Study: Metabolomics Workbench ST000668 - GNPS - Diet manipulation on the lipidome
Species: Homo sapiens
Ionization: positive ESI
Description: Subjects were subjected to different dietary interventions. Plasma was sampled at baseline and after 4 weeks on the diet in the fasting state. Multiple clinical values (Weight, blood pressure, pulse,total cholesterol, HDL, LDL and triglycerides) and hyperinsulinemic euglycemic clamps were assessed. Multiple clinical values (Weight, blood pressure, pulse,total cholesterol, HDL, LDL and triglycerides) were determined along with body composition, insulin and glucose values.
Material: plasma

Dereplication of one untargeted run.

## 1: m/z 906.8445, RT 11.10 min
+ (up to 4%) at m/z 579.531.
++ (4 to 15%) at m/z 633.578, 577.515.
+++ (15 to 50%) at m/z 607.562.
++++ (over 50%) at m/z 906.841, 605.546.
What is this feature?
Level 3: TG 54:1 | C57H108O6 | [M+NH4]+.
Fragment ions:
m/z 906.841 precursor
m/z 633.578 C41H77O4+
m/z 607.562 C39H75O4+
m/z 605.546 C39H73O4+
m/z 579.531 C37H71O4+
m/z 577.515 C37H69O4+

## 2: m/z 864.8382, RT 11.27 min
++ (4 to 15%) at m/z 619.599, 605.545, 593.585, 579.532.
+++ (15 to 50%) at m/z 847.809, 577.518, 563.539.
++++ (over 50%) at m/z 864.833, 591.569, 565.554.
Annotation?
Best ion formula, uncertain: C55H110NO5+.
Fragment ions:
m/z 864.833 precursor
m/z 847.809 C55H107O5+ (NH3 lost)
m/z 619.599 C41H79O3+
m/z 593.585 C39H77O3+
m/z 591.569 C39H75O3+
m/z 579.532 C37H71O4+
m/z 565.554 C37H73O3+
m/z 563.539 C37H71O3+

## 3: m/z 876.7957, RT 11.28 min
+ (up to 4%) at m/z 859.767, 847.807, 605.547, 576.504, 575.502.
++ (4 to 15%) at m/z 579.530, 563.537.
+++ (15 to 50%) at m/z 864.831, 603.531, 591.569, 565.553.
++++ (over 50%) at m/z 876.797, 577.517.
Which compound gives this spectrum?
Lipid: TG 52:2 (C55H102O6, [M+NH4]+).
Fragment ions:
m/z 876.797 precursor
m/z 603.531 C39H71O4+
m/z 591.569 C39H75O3+
m/z 579.530 C37H71O4+
m/z 577.517 C37H69O4+
m/z 575.502 C37H67O4+
m/z 565.553 C37H73O3+
m/z 563.537 C37H71O3+

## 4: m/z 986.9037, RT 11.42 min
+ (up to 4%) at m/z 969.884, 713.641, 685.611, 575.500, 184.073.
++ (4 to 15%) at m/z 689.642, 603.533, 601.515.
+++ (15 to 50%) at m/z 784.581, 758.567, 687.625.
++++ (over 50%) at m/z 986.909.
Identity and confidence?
Level 3: TG 60:3 | C63H116O6 | [M+NH4]+.
Fragment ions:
m/z 986.909 precursor
m/z 969.884 C63H117O6+ (NH3 lost)
m/z 713.641 C47H85O4+
m/z 689.642 C45H85O4+
m/z 687.625 C45H83O4+
m/z 685.611 C45H81O4+
m/z 603.533 C39H71O4+
m/z 601.515 C39H69O4+
